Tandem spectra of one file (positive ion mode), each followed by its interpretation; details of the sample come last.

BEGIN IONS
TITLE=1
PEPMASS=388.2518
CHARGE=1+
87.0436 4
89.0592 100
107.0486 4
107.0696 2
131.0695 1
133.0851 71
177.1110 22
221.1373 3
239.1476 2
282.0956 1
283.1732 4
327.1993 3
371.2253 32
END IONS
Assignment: Best structure, with high confidence: Octaethylene glycol, OCCOCCOCCOCCOCCOCCOCCOCCO (C16H34O9, [M+NH4]+). Likely class: Organooxygen compounds. It comes off at 115 s.
Peaks:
- 87.0436 C4H7O2+
- 89.0592 C4H9O2+ (piece *CCOCCO)
- 133.0851 C6H13O3+ (piece *CCOCCOCCO)
- 177.1110 C8H17O4+ (piece *CCOCCOCCOCCO)
- 371.2253 C16H35O9+ (NH3 lost)
Ranked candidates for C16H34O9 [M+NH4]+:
- Octaethylene glycol, OCCOCCOCCOCCOCCOCCOCCOCCO 0.91
- none of these 0.09

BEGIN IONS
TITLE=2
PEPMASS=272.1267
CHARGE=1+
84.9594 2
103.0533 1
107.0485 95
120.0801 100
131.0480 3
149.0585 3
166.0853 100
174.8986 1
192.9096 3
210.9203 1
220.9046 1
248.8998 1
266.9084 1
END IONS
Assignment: [M+H]+ of C16H17NO3; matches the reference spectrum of O=C(O)C(Cc1ccccc1)NCc1ccccc1O. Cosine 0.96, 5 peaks. It comes off at 110 s.
Peaks:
- 103.0533 C8H7+
- 107.0485 C7H7O+ (piece *Cc1ccccc1O)
- 120.0801 C8H10N+ phenylalanine immonium
- 131.0480 C9H7O+
- 149.0585 C9H9O2+ (piece *C(Cc1ccccc1)C(=O)O)
- 166.0853 C9H12NO2+ (piece *NC(Cc1ccccc1)C(=O)O)

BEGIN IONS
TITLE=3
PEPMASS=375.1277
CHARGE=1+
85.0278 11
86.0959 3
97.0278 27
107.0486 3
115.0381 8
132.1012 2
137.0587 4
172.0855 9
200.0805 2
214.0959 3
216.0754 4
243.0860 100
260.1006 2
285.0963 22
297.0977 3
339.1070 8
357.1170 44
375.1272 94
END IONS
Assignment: Ion C17H19N4O6+, likely [M+H]+ of C17H18N4O6; structure open. Likely class: Pteridines and derivatives. It comes off at 128 s.
Peaks:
- 85.0278 C4H5O2+
- 97.0278 C5H5O2+
- 115.0381 C5H7O3+
- 172.0855 C10H10N3+
- 216.0754 C11H10N3O2+
- 243.0860 C12H11N4O2+
- 285.0963 C14H13N4O3+ (C3H6O3 lost)
- 339.1070 C17H15N4O4+ (2 H2O lost)
- 357.1170 C17H17N4O5+ (H2O lost)
- 375.1272 precursor
Ranked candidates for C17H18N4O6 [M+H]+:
- Cc1cc2nc3c(=O)[nH]c(=O)nc-3n(CC(O)C(O)C(=O)CO)c2cc1C 0.30
- Cc1cc2nc3c(=O)[nH]c(=O)nc-3n(CC3OC(O)C(O)C3O)c2cc1C 0.12
- none of these 0.58

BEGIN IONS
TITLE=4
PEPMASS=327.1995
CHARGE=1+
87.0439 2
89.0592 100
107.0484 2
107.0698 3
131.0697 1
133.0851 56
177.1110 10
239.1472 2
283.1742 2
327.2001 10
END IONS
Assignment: The ion is C14H31O8+. Likely class: Organooxygen compounds. It comes off at 103 s.
Peaks:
- 89.0592 C4H9O2+
- 133.0851 C6H13O3+
- 177.1110 C8H17O4+
- 327.2001 precursor

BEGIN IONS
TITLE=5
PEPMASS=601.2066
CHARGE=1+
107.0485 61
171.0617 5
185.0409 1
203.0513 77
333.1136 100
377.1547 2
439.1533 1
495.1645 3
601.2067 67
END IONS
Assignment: Ion C25H38NaO15+, likely [M+Na]+ of C25H38O15; structure open. Likely class: Organooxygen compounds. It comes off at 106 s.
Peaks:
- 107.0485 C7H7O+
- 171.0617 C6H12NaO4+
- 203.0513 C6H12NaO6+
- 333.1136 C12H22NaO9+
- 601.2067 precursor
Ranked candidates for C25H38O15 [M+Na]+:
- CCC(C)(OC1OC(CO)C(O)C(O)C1O)C(O)C(=O)OCc1ccc(OC2OC(CO)C(O)C(O)C2O)cc1 (in silico) 0.11
- CCC(C)(O)C(OC1OC(CO)C(O)C(O)C1O)C(=O)OCc1ccc(OC2OC(CO)C(O)C(O)C2O)cc1 (in silico) 0.03
- none of these 0.86

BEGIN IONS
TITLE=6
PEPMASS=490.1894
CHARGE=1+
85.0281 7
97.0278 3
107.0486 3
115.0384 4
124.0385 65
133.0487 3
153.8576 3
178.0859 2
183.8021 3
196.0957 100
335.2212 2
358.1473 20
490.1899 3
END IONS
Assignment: The ion is C21H32NO12+. Likely class: Pyridines and derivatives. It comes off at 109 s.
Peaks:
- 85.0281 C4H5O2+
- 124.0385 C6H6NO2+
- 196.0957 C10H14NO3+
- 358.1473 C16H24NO8+
- 490.1899 precursor

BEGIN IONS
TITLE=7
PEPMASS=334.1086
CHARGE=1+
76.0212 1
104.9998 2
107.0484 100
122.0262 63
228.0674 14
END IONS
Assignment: Ion C17H20NO4S+, likely [M+H]+ of C17H19NO4S; structure open. Likely class: Carboxylic acids and derivatives. It comes off at 116 s.
Peaks:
- 107.0484 C7H7O+
- 122.0262 C3H8NO2S+
- 228.0674 C10H14NO3S+

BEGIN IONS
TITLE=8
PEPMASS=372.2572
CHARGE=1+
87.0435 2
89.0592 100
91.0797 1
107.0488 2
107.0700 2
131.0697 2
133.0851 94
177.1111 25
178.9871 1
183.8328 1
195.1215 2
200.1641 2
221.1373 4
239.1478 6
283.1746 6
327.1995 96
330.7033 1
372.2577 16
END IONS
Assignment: Ion C16H38NO8+, likely [M+NH4]+ of C16H34O8; structure open. Likely class: Organooxygen compounds. It comes off at 102 s.
Peaks:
- 89.0592 C4H9O2+
- 133.0851 C6H13O3+
- 177.1111 C8H17O4+
- 239.1478 C10H23O6+
- 283.1746 C12H27O7+ (C4H11NO lost)
- 327.1995 C14H31O8+ (C2H7N lost)
- 372.2577 precursor
Ranked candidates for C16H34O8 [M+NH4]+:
- CCOCCOCCOCCOCCOCCOCCOCCO 0.20
- none of these 0.80

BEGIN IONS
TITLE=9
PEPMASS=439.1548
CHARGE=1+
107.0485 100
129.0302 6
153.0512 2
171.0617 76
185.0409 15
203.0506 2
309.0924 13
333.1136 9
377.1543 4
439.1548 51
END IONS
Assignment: The ion is C19H28NaO10+. Likely class: Organooxygen compounds. It comes off at 112 s.
Peaks:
- 107.0485 C7H7O+
- 129.0302 C7H6NaO+
- 171.0617 C6H12NaO4+
- 185.0409 C6H10NaO5+
- 309.0924 C13H18NaO7+
- 333.1136 C12H22NaO9+
- 439.1548 precursor

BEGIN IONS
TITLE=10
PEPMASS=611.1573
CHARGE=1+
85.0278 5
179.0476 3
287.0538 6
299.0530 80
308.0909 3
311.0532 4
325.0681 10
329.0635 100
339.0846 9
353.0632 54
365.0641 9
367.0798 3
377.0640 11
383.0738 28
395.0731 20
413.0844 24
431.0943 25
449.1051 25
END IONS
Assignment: The ion is C27H31O16+. Likely class: Flavonoids. It comes off at 132 s.
Peaks:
- 85.0278 C4H5O2+
- 287.0538 C15H11O6+
- 299.0530 C16H11O6+
- 311.0532 C17H11O6+
- 325.0681 C18H13O6+
- 329.0635 C17H13O7+
- 339.0846 C19H15O6+
- 353.0632 C19H13O7+
- 383.0738 C20H15O8+
- 413.0844 C21H17O9+
- 431.0943 C21H19O10+
- 449.1051 C21H21O11+

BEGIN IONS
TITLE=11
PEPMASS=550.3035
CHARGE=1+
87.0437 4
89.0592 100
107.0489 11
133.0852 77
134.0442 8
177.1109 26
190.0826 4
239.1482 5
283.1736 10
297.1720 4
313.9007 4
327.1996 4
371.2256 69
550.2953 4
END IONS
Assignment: Ion C22H48NO14+, likely [M+NH4]+ of C22H44O14; structure open. Likely class: Organooxygen compounds. It comes off at 110 s.
Peaks:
- 89.0592 C4H9O2+
- 107.0489 C7H7O+
- 133.0852 C6H13O3+
- 177.1109 C8H17O4+
- 239.1482 C10H23O6+
- 283.1736 C12H27O7+
- 327.1996 C14H31O8+
- 371.2256 C16H35O9+
Ranked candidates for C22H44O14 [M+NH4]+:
- OCCOCCOCCOCCOCCOCCOCCOCCOC1OC(CO)C(O)C(O)C1O (in silico) 0.20
- none of these 0.80

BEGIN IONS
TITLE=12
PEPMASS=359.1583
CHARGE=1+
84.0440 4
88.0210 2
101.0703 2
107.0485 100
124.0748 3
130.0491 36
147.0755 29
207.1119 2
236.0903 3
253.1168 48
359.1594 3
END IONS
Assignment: Ion C19H23N2O5+, likely [M+H]+ of C19H22N2O5; structure open. Likely class: Carboxylic acids and derivatives. It comes off at 102 s.
Peaks:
- 84.0440 C4H6NO+
- 107.0485 C7H7O+
- 130.0491 C5H8NO3+
- 147.0755 C5H11N2O3+
- 253.1168 C12H17N2O4+
- 359.1594 precursor

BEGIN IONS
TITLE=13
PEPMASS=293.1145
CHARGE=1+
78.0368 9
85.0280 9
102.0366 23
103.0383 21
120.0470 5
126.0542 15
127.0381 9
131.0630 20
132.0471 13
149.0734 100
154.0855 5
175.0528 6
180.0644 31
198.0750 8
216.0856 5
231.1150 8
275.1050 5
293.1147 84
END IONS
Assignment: The ion is C11H21N2O5S+. It comes off at 114 s.
Peaks:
- 78.0368 C2H8NS+
- 85.0280 C4H5O2+
- 102.0366 C4H8NS+
- 103.0383 C4H7O3+
- 120.0470 C4H10NOS+
- 126.0542 C6H8NO2+
- 127.0381 C6H7O3+
- 131.0630 C5H11N2S+
- 132.0471 C5H10NOS+
- 149.0734 C5H13N2OS+
- 154.0855 C8H12NO2+
- 175.0528 C6H11N2O2S+
- 180.0644 C9H10NO3+
- 198.0750 C9H12NO4+ (C2H9NOS lost)
- 216.0856 C9H14NO5+ (C2H7NS lost)
- 231.1150 C10H19N2O2S+ (CH2O3 lost)
- 275.1050 C11H19N2O4S+ (H2O lost)
- 293.1147 precursor

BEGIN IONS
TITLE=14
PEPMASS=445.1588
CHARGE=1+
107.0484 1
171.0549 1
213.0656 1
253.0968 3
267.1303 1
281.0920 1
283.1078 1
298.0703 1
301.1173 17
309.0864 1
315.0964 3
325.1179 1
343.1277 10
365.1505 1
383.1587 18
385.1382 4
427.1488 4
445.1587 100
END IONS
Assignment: Ion C17H30N2NaO8S+, likely [M+Na]+ of C17H30N2O8S; structure open. Another ion of the same compound would help confirm this. It comes off at 114 s.
Peaks:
- 253.0968 C10H18N2NaO2S+
- 281.0920 C11H18N2NaO3S+
- 283.1078 C11H20N2NaO3S+
- 309.0864 C12H18N2NaO4S+
- 315.0964 C11H20N2NaO5S+
- 343.1277 C13H24N2NaO5S+
- 383.1587 C16H28N2NaO5S+ (CH2O3 lost)
- 385.1382 C15H26N2NaO6S+ (C2H4O2 lost)
- 427.1488 C17H28N2NaO7S+ (H2O lost)
- 445.1587 precursor

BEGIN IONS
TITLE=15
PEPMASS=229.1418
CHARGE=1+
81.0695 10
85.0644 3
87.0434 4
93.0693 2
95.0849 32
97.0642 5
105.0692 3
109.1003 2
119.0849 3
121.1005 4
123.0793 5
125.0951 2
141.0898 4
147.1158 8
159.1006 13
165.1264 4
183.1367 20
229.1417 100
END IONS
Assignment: Ion C12H21O4+, likely [M+H]+ of C12H20O4; structure open. It comes off at 132 s.
Peaks:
- 81.0695 C6H9+
- 85.0644 C5H9O+
- 87.0434 C4H7O2+
- 93.0693 C7H9+
- 95.0849 C7H11+
- 97.0642 C6H9O+
- 105.0692 C8H9+
- 109.1003 C8H13+
- 119.0849 C9H11+
- 121.1005 C9H13+
- 123.0793 C8H11O+
- 125.0951 C8H13O+
- 141.0898 C8H13O2+ (C4H8O2 lost)
- 147.1158 C11H15+ (CH6O4 lost)
- 159.1006 C8H15O3+ (C4H6O lost)
- 165.1264 C11H17O+ (CH2O2 + H2O lost)
- 183.1367 C11H19O2+ (CH2O2 lost)
- 229.1417 precursor

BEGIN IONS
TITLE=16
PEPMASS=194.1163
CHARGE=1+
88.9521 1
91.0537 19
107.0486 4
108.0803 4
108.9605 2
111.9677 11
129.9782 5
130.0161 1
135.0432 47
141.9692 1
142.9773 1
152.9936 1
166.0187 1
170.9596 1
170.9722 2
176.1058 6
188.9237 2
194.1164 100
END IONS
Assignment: The ion is C11H16NO2+. It comes off at 117 s.
Peaks:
- 91.0537 C7H7+
- 107.0486 C7H7O+ (C4H9NO lost)
- 108.0803 C7H10N+ (C4H6O2 lost)
- 135.0432 C8H7O2+ (C3H9N lost)
- 176.1058 C11H14NO+ (H2O lost)
- 194.1164 precursor
Ranked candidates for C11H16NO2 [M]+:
- benzyl-(carboxymethyl)-dimethylazanium, C[N+](C)(CC(=O)O)Cc1ccccc1 0.06
- (4-carboxyphenyl)methyl-trimethylazanium, C[N+](C)(C)Cc1ccc(C(=O)O)cc1 0.04
- none of these 0.90

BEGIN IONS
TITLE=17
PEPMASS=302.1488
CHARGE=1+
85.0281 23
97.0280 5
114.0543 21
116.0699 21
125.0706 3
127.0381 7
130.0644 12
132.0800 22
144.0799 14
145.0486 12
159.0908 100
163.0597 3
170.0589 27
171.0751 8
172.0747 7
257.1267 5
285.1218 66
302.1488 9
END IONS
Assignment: Level 3: C16H19N3O3 | [M+H]+ | trp-pro or isomer | c12ccccc1[nH]cc2CC(N)C(=O)N1CCCC1C(=O)O. Belongs to Organic acids and derivatives > Carboxylic acids and derivatives. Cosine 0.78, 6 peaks. It comes off at 120 s.
Peaks:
- 132.0800 C9H10N+
- 144.0799 C10H10N+
- 159.0908 C10H11N2+
- 170.0589 C11H8NO+
- 257.1267 C15H17N2O2+ (CH3NO lost)
- 285.1218 C16H17N2O3+ (NH3 lost)
- 302.1488 precursor

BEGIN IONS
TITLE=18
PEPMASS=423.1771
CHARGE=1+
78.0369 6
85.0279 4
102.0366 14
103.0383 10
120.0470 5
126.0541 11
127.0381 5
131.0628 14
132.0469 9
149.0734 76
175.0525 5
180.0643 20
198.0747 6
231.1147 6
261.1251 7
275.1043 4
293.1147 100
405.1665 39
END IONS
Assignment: Ion C17H31N2O8S+, likely [M+H]+ of C17H30N2O8S; structure open. It comes off at 113 s.
Peaks:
- 78.0369 C2H8NS+
- 85.0279 C4H5O2+
- 102.0366 C4H8NS+
- 103.0383 C4H7O3+
- 120.0470 C4H10NOS+
- 126.0541 C6H8NO2+
- 127.0381 C6H7O3+
- 131.0628 C5H11N2S+
- 132.0469 C5H10NOS+
- 149.0734 C5H13N2OS+
- 180.0643 C9H10NO3+
- 198.0747 C9H12NO4+
- 231.1147 C10H19N2O2S+
- 261.1251 C11H21N2O3S+
- 275.1043 C11H19N2O4S+
- 293.1147 C11H21N2O5S+
- 405.1665 C17H29N2O7S+ (H2O lost)
Ranked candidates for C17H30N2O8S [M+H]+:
- CC(C)(CO)C(O)C(=O)NCCC(=O)NCCSC(=O)CC(O)CCC(=O)O 0.11
- CC(O)(CC(=O)O)CC(=O)SCCNC(=O)CCNC(=O)C(O)C(C)(C)CO (in silico) 0.05
- none of these 0.84

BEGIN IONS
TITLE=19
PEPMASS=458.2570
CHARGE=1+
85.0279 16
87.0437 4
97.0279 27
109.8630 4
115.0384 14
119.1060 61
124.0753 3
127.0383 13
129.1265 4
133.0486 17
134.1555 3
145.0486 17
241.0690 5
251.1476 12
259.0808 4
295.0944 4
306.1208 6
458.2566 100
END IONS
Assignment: Ion C19H40NO11+, likely [M+NH4]+ of C19H36O11; structure open. It comes off at 113 s.
Peaks:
- 85.0279 C4H5O2+
- 87.0437 C4H7O2+
- 97.0279 C5H5O2+
- 115.0384 C5H7O3+
- 119.1060 C6H15O2+
- 127.0383 C6H7O3+
- 129.1265 C8H17O+
- 133.0486 C5H9O4+
- 145.0486 C6H9O4+
- 241.0690 C11H13O6+
- 251.1476 C11H23O6+
- 458.2566 precursor

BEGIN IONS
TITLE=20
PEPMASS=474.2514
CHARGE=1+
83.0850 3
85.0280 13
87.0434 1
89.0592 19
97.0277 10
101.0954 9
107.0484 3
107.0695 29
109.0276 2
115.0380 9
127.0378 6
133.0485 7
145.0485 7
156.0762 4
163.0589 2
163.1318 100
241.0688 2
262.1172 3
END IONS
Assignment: Ion C19H40NO12+, likely [M+NH4]+ of C19H36O12; structure open. Likely class: Organooxygen compounds. It comes off at 127 s.
Peaks:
- 85.0280 C4H5O2+
- 89.0592 C4H9O2+
- 97.0277 C5H5O2+
- 101.0954 C6H13O+
- 107.0695 C4H11O3+
- 115.0380 C5H7O3+
- 127.0378 C6H7O3+
- 133.0485 C5H9O4+
- 145.0485 C6H9O4+
- 163.1318 C8H19O3+

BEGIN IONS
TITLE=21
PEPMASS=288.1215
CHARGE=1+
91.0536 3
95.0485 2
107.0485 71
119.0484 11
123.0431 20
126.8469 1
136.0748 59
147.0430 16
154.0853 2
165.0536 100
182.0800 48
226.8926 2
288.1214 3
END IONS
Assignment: The ion is C16H18NO4+. Likely class: Carboxylic acids and derivatives. It comes off at 133 s.
Peaks:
- 107.0485 C7H7O+
- 119.0484 C8H7O+
- 123.0431 C7H7O2+
- 136.0748 C8H10NO+
- 147.0430 C9H7O2+
- 165.0536 C9H9O3+
- 182.0800 C9H12NO3+
- 288.1214 precursor

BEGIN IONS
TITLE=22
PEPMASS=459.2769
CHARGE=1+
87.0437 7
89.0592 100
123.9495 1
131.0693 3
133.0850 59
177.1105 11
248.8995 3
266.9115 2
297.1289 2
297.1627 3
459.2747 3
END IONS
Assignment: Best structure, with high confidence: decaethylene glycol, OCCOCCOCCOCCOCCOCCOCCOCCOCCOCCO (C20H42O11, [M+H]+). Likely class: Organooxygen compounds. It comes off at 131 s.
Peaks:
- 87.0437 C4H7O2+
- 89.0592 C4H9O2+ (piece *CCOCCO)
- 133.0850 C6H13O3+ (piece *CCOCCOCCO)
- 177.1105 C8H17O4+ (piece *CCOCCOCCOCCO)
- 459.2747 precursor
Ranked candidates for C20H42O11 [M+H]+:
- decaethylene glycol, OCCOCCOCCOCCOCCOCCOCCOCCOCCOCCO 0.91
- none of these 0.09

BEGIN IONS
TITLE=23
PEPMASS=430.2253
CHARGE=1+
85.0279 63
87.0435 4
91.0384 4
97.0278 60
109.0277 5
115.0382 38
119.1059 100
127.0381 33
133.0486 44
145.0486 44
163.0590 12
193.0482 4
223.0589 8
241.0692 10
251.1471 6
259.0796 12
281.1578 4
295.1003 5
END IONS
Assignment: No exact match. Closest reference: 3-Hexenylvicianoside, CCC=CCCOC1OC(COC2OCC(O)C(O)C2O)C(O)C(O)C1O ([M+NH4]+ 412.2177), shifted by +18.0106 (+H2O). Ion formula C17H36NO11+. The scaffold is a hypothesis. It comes off at 113 s.
Peaks:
- 85.0279 C4H5O2+
- 87.0435 C4H7O2+
- 91.0384 C3H7O3+
- 97.0278 C5H5O2+
- 109.0277 C6H5O2+
- 115.0382 C5H7O3+
- 119.1059 C6H15O2+
- 127.0381 C6H7O3+
- 133.0486 C5H9O4+
- 145.0486 C6H9O4+
- 163.0590 C6H11O5+
- 193.0482 C10H9O4+
- 223.0589 C11H11O5+
- 251.1471 C11H23O6+
- 281.1578 C12H25O7+

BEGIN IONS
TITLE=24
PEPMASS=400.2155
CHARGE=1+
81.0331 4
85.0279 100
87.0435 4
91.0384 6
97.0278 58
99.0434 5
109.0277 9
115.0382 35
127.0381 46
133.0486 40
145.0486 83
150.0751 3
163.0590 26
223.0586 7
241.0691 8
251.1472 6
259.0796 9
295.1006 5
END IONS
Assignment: Ion C16H34NO10+, likely [M+NH4]+ of C16H30O10; structure open. Likely class: Fatty Acyls. It comes off at 112 s.
Peaks:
- 85.0279 C4H5O2+
- 91.0384 C3H7O3+
- 97.0278 C5H5O2+
- 99.0434 C5H7O2+
- 109.0277 C6H5O2+
- 115.0382 C5H7O3+
- 127.0381 C6H7O3+
- 133.0486 C5H9O4+
- 145.0486 C6H9O4+
- 163.0590 C6H11O5+
- 251.1472 C11H23O6+
Ranked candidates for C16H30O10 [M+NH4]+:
- CC(C)CCOC1OC(COC2OCC(O)C(O)C2O)C(O)C(O)C1O 0.13
- CCCCCOC1OC(COC2OCC(O)C(O)C2O)C(O)C(O)C1O (in silico) 0.07
- none of these 0.80

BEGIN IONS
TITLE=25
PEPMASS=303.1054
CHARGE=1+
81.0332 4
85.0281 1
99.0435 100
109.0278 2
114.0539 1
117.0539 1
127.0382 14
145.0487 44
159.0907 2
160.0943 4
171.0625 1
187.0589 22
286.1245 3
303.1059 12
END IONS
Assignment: The ion is C13H19O8+. It comes off at 124 s.
Peaks:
- 99.0435 C5H7O2+
- 127.0382 C6H7O3+
- 145.0487 C6H9O4+
- 187.0589 C8H11O5+
- 303.1059 precursor

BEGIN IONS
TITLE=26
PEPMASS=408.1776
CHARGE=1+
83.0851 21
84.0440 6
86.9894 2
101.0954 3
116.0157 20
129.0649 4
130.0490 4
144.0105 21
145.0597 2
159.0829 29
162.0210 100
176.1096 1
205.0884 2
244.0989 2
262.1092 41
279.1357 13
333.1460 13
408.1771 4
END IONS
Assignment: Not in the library, but it fragments like S-hexyl-glutathione (CCCCCCSCC(NC(=O)CCC(N)C(=O)O)C(=O)NCC(=O)O) offset by +15.9949 = +O. Likely C16H29N3O7S, observed as [M+H]+. The link is tentative. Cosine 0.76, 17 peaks. It comes off at 102 s.
Peaks:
- 83.0851 C6H11+
- 84.0440 C4H6NO+
- 86.9894 C3H3OS+
- 101.0954 C6H13O+
- 116.0157 C4H6NOS+
- 129.0649 C5H9N2O2+
- 130.0490 C5H8NO3+
- 144.0105 C5H6NO2S+
- 145.0597 C5H9N2O3+
- 159.0829 C8H15OS+
- 162.0210 C5H8NO3S+
- 176.1096 C8H18NOS+
- 205.0884 C9H17O3S+
- 262.1092 C11H20NO4S+
- 279.1357 C11H23N2O4S+
- 333.1460 C14H25N2O5S+ (C2H5NO2 lost)
- 408.1771 precursor

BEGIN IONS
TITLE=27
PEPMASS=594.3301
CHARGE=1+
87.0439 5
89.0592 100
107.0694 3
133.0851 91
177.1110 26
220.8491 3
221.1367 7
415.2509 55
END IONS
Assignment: Ion C24H52NO15+, likely [M+NH4]+ of C24H48O15; structure open. Likely class: Organooxygen compounds. It comes off at 117 s.
Peaks:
- 87.0439 C4H7O2+
- 89.0592 C4H9O2+
- 133.0851 C6H13O3+
- 177.1110 C8H17O4+
- 221.1367 C10H21O5+
- 415.2509 C18H39O10+
Ranked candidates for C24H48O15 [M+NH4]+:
- OCCOCCOCCOCCOCCOCCOCCOCCOCCOC1OC(CO)C(O)C(O)C1O (in silico) 0.21
- none of these 0.79

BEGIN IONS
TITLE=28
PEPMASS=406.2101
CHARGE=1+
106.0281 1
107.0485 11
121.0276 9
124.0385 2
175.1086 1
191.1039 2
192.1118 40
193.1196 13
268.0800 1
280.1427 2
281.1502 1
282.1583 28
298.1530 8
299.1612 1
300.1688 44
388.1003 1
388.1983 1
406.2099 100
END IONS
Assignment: Ion C24H28N3O3+, likely [M+H]+ of C24H27N3O3; structure open. It comes off at 129 s.
Peaks:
- 107.0485 C7H7O+
- 121.0276 C7H5O2+
- 124.0385 C6H6NO2+
- 192.1118 C10H14N3O+
- 193.1196 C10H15N3O+•
- 280.1427 C17H18N3O+
- 282.1583 C17H20N3O+
- 298.1530 C17H20N3O2+
- 300.1688 C17H22N3O2+
- 406.2099 precursor
Ranked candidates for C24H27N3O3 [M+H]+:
- Oc1ccccc1CN1CN(Cc2ccccc2O)CN(Cc2ccccc2O)C1 0.49
- none of these 0.51

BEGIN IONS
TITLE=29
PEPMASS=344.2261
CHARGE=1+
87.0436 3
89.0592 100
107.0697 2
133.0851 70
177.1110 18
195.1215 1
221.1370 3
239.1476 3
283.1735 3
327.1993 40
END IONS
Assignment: Best structure, with high confidence: heptaethylene glycol, OCCOCCOCCOCCOCCOCCOCCO (C14H30O8, [M+NH4]+). Likely class: Organooxygen compounds. It comes off at 102 s.
Peaks:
- 89.0592 C4H9O2+ (piece *CCOCCO)
- 133.0851 C6H13O3+ (piece *CCOCCOCCO)
- 177.1110 C8H17O4+ (piece *CCOCCOCCOCCO)
- 327.1993 C14H31O8+ (NH3 lost)
Ranked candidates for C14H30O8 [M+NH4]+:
- heptaethylene glycol, OCCOCCOCCOCCOCCOCCOCCO 0.96
- none of these 0.04

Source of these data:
Source: Cucumis melo
MS platform: Q Exactive
Material: seed radicle
Treatment: TasA
Project: Bacterized roots 3 (missing samples)
Tags: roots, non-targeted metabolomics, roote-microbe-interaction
